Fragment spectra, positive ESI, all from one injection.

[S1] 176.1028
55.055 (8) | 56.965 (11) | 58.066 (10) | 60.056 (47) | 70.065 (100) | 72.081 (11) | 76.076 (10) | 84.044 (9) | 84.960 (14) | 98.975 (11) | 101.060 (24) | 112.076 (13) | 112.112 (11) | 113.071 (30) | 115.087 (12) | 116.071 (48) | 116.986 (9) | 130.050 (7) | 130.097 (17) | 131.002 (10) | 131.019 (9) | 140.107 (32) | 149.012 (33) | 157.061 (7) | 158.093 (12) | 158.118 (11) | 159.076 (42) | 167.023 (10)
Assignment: C6H14N3O3+; most likely C6H13N3O3 as [M+H]+. No structure assigned. Confidence 0.94. Elutes at 0.3 min.
Peak assignments: m/z 55.055 C4H7+ (C2H7N3O3 lost); m/z 58.066 C3H8N+ (C3H6N2O3 lost); m/z 70.065 C4H8N+ (C2H6N2O3 lost); m/z 72.081 C4H10N+ (C2H4N2O3 lost); m/z 76.076 C3H10NO+ (C3H4N2O2 lost); m/z 84.044 C4H6NO+ (C2H8N2O2 lost); m/z 101.060 C5H9O2+ (CH5N3O lost); m/z 113.071 C5H9N2O+ (CH5NO2 lost); m/z 115.087 C5H11N2O+ (CH3NO2 lost); m/z 116.071 C5H10NO2+ (CH4N2O lost); m/z 130.050 C5H8NO3+ (CH6N2 lost); m/z 130.097 C5H12N3O+ (CH2O2 lost); m/z 158.093 C6H12N3O2+ (H2O lost); m/z 159.076 C6H11N2O3+ (NH3 lost)
Candidates for C6H13N3O3 [M+H]+, with the chance of each: Citrulline, NC(=O)NCCCC(N)C(=O)O 30%; 5-Guanidino-2-hydroxypentanoic acid, N=C(N)NCCCC(O)C(=O)O 11%; something else 59%

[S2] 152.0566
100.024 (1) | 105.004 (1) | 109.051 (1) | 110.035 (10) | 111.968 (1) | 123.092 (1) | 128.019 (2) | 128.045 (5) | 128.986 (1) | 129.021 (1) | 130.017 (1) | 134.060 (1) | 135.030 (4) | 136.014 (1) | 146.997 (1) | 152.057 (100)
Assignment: Ion formula C5H6N5O+; adduct and structure open. Confidence 1.00. Elutes at 0.4 min.
Peak assignments: m/z 109.051 C4H5N4+ (HNCO lost); m/z 110.035 C4H4N3O+ (CH2N2 lost); m/z 135.030 C5H3N4O+ (NH3 lost); m/z 152.057 C5H6N5O+ precursor

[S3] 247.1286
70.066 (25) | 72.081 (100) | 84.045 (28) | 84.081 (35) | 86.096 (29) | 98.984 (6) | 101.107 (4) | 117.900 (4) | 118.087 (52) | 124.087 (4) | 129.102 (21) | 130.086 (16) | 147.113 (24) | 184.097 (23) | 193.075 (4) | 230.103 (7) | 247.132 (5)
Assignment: C10H19N2O5+; most likely C10H18N2O5 as [M+H]+. No structure assigned. Confidence 0.98. Elutes at 0.5 min.
Peak assignments: m/z 70.066 C4H8N+ (C6H11NO5 lost); m/z 72.081 C4H10N+ (C6H9NO5 lost); m/z 84.045 C4H6NO+ (C6H13NO4 lost); m/z 84.081 C5H10N+ (C5H9NO5 lost); m/z 86.096 C5H12N+ (C5H7NO5 lost); m/z 118.087 C5H12NO2+ (C5H7NO3 lost); m/z 129.102 C6H13N2O+ (C4H6O4 lost); m/z 130.086 C6H12NO2+ (C4H7NO3 lost); m/z 147.113 C6H15N2O2+ (C4H4O3 lost); m/z 184.097 C9H14NO3+ (CH5NO2 lost); m/z 230.103 C10H16NO5+ (NH3 lost)
Candidates for C10H18N2O5 [M+H]+, with the chance of each: gamma-glutamylvaline, CC(C)C(NC(=O)CCC(N)C(=O)O)C(=O)O 49%; 2-amino-5-[[(1S)-1-carboxybutyl]amino]-5-oxopentanoic acid, CCCC(NC(=O)CCC(N)C(=O)O)C(=O)O 9%; H-glu-val-oh, CC(C)C(NC(=O)C(N)CCC(=O)O)C(=O)O 5%; something else 37%

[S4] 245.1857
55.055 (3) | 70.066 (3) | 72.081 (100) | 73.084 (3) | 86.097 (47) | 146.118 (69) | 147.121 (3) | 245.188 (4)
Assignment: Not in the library, but it fragments like Valylproline (CC(C)C(N)C(=O)N1CCCC1C(=O)O) offset by +30.0470 = +C2H6. So [M+H]+ of C12H24N2O3. The formula is firmer than the structure. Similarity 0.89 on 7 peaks. Elutes at 2.7 min.
Peak assignments: m/z 55.055 C4H7+ (C8H18N2O3 lost); m/z 70.066 C4H8N+ (C8H17NO3 lost); m/z 72.081 C4H10N+ (C8H15NO3 lost); m/z 86.097 C5H12N+ (C7H13NO3 lost); m/z 146.118 C7H16NO2+ (C5H9NO lost); m/z 245.188 C12H25N2O3+ precursor

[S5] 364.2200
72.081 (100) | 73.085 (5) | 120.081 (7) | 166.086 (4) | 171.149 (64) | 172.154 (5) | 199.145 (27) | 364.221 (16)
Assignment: diprotin A, CCC(C)C(N)C(=O)N1CCCC1C(=O)NC(C(=O)O)C(C)CC or a close isomer (C17H31N3O4, [M+Na]+). Another ion of the same compound would help confirm this. Confidence 0.90. Elutes at 2.8 min.
Peak assignments: m/z 72.081 C4H10N+; m/z 120.081 C8H10N+; m/z 166.086 C9H12NO2+ (C8H19N2NaO2 lost); m/z 171.149 C9H19N2O+ (C8H12NNaO3 lost); m/z 199.145 C10H19N2O2+ (C7H12NNaO2 lost); m/z 364.221 C17H31N3NaO4+ precursor

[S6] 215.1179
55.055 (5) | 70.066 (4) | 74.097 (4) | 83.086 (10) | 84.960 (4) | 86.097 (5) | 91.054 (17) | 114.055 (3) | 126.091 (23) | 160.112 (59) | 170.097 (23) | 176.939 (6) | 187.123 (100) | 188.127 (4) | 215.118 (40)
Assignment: Ion formula C13H15N2O+; adduct and structure open. Confidence 0.97. Elutes at 2.8 min.
Peak assignments: m/z 55.055 C4H7+ (C9H8N2O lost); m/z 70.066 C4H8N+ (C9H7NO lost); m/z 83.086 C6H11+ (C7H4N2O lost); m/z 91.054 C7H7+ (C6H8N2O lost); m/z 126.091 C7H12NO+ (C6H3N lost); m/z 160.112 C11H14N+ (C2HNO lost); m/z 170.097 C12H12N+ (CH3NO lost); m/z 187.123 C12H15N2+ (CO lost); m/z 215.118 C13H15N2O+ precursor

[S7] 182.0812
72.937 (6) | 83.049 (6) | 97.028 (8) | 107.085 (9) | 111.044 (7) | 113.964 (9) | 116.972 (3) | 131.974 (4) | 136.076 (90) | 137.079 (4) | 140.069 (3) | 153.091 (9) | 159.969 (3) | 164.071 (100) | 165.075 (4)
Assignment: Level 3: related to the [M+H-H2O]+ ion of 3,4-dihydroxyphenylglycol, OCC(O)c1ccc(O)c(O)c1, with +CH3N (+29.0265 Da). That gives C9H12NO3+. The link is tentative. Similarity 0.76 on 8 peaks. Elutes at 2.8 min.
Peak assignments: m/z 83.049 C5H7O+ (C4H5NO2 lost); m/z 107.085 C8H11+ (CHNO3 lost); m/z 111.044 C6H7O2+ (C3H5NO lost); m/z 136.076 C8H10NO+ (CH2O2 lost); m/z 164.071 C9H10NO2+ (H2O lost)

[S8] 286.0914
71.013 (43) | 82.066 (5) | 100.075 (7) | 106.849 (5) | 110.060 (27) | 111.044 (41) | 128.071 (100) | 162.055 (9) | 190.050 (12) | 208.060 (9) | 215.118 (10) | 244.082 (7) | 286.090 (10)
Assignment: Ion formula C12H16NO7+; adduct and structure open. Confidence 1.00. Elutes at 3.1 min.
Peak assignments: m/z 71.013 C3H3O2+; m/z 82.066 C5H8N+; m/z 100.075 C5H10NO+ (C7H6O6 lost); m/z 110.060 C6H8NO+ (C6H8O6 lost); m/z 111.044 C6H7O2+ (C6H9NO5 lost); m/z 128.071 C6H10NO2+ (C6H6O5 lost); m/z 162.055 C9H8NO2+ (C3H8O5 lost); m/z 190.050 C10H8NO3+ (C2H8O4 lost); m/z 208.060 C10H10NO4+ (C2H6O3 lost); m/z 244.082 C10H14NO6+ (C2H2O lost); m/z 286.090 C12H16NO7+ precursor

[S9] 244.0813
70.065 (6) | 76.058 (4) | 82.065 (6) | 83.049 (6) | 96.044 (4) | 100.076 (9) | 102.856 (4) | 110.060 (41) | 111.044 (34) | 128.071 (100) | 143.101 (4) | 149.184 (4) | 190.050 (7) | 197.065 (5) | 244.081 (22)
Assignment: Ion formula C10H14NO6+; adduct and structure open. Confidence 0.99. Elutes at 3.2 min.
Peak assignments: m/z 70.065 C4H8N+ (C6H6O6 lost); m/z 82.065 C5H8N+ (C5H6O6 lost); m/z 83.049 C5H7O+ (C5H7NO5 lost); m/z 96.044 C5H6NO+ (C5H8O5 lost); m/z 100.076 C5H10NO+ (C5H4O5 lost); m/z 110.060 C6H8NO+ (C4H6O5 lost); m/z 111.044 C6H7O2+ (C4H7NO4 lost); m/z 128.071 C6H10NO2+ (C4H4O4 lost); m/z 190.050 C10H8NO3+ (3 H2O lost); m/z 244.081 C10H14NO6+ precursor

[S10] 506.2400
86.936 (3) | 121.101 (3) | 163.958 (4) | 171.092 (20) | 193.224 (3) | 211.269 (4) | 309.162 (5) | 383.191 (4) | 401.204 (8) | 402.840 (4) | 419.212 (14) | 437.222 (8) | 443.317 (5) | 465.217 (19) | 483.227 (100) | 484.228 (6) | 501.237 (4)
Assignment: Unknown. Elutes at 4.0 min.

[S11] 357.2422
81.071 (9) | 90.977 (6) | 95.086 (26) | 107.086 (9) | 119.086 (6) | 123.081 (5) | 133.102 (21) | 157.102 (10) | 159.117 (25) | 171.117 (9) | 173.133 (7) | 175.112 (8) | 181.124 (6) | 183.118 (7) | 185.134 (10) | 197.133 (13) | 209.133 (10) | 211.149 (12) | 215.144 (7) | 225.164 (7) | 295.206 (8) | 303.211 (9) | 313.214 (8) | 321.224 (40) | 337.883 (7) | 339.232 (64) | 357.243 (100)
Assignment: Ion formula C23H33O3+; adduct and structure open. Confidence 1.00. Elutes at 4.1 min.
Peak assignments: m/z 81.071 C6H9+; m/z 95.086 C7H11+; m/z 107.086 C8H11+; m/z 119.086 C9H11+; m/z 123.081 C8H11O+; m/z 133.102 C10H13+; m/z 157.102 C12H13+; m/z 159.117 C12H15+ (C11H18O3 lost); m/z 171.117 C13H15+ (C10H18O3 lost); m/z 173.133 C13H17+ (C10H16O3 lost); m/z 175.112 C12H15O+ (C11H18O2 lost); m/z 183.118 C14H15+ (C9H18O3 lost); m/z 197.133 C15H17+ (C8H16O3 lost); m/z 209.133 C16H17+ (C7H16O3 lost); m/z 211.149 C16H19+ (C7H14O3 lost); m/z 215.144 C15H19O+ (C8H14O2 lost); m/z 225.164 C17H21+ (C6H12O3 lost); m/z 295.206 C21H27O+ (C2H6O2 lost); m/z 303.211 C23H27+ (3 H2O lost); m/z 339.232 C23H31O2+ (H2O lost); m/z 357.243 C23H33O3+ precursor
Candidates, with the chance of each: CC(CC(=O)O)C1CCC2C3C(O)CC4CC(=O)CCC4(C)C3CC(O)C12C as [M+H-2H2O]+ 19%; CC(CCC(=O)O)C1CCC2C3C(O)CC4CC(O)CCC4(C)C3CC3OC312 as [M+H-2H2O]+ 8%; CC12CCC(=O)CC1CC(O)C1C2CC(O)C2(C)C(CCCC(=O)O)CCC12 as [M+H-2H2O]+ 6%; Calcitroate, C=C1C(=CC=C2CCCC3(C)C2CCC3C(C)CC(=O)O)CC(O)CC1O as [M+H-H2O]+ 5%; something else 62%

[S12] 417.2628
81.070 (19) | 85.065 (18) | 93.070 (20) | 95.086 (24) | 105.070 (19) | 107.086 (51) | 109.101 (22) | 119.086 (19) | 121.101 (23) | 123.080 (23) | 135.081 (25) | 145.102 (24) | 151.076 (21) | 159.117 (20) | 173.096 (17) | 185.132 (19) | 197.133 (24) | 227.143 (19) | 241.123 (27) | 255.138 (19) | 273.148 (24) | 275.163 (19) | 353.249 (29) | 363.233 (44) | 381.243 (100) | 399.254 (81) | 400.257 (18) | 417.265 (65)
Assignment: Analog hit: Gitoxigenin | CC12CCC(O)CC1CCC1C2CCC2(C)C(C3=CC(=O)OC3)C(O)CC12O | [M+H-H2O]+ | delta +44.0262 | +C2H4O. That gives C25H37O5+. The formula is firmer than the structure. Elutes at 4.2 min.
Peak assignments: m/z 81.070 C6H9+; m/z 93.070 C7H9+; m/z 95.086 C7H11+; m/z 105.070 C8H9+; m/z 107.086 C8H11+; m/z 109.101 C8H13+; m/z 119.086 C9H11+; m/z 121.101 C9H13+; m/z 123.080 C8H11O+; m/z 135.081 C9H11O+; m/z 145.102 C11H13+; m/z 159.117 C12H15+; m/z 173.096 C12H13O+; m/z 185.132 C14H17+; m/z 197.133 C15H17+; m/z 227.143 C16H19O+ (C9H18O4 lost); m/z 353.249 C24H33O2+ (CH2O2 + H2O lost); m/z 363.233 C25H31O2+ (3 H2O lost); m/z 381.243 C25H33O3+ (2 H2O lost); m/z 399.254 C25H35O4+ (H2O lost); m/z 417.265 C25H37O5+ precursor

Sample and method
Species: Rattus norvegicus
MS platform: Q Exactive
Preparation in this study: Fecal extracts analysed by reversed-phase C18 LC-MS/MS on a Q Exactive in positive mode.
Sample metadata: setting: chronic disruption of rhythms; treatment: control diet; material: feces
Dataset: ONR Primary - Rat - fecal
Tags: ONR, Stool, metabolomics, sleep, GNPS
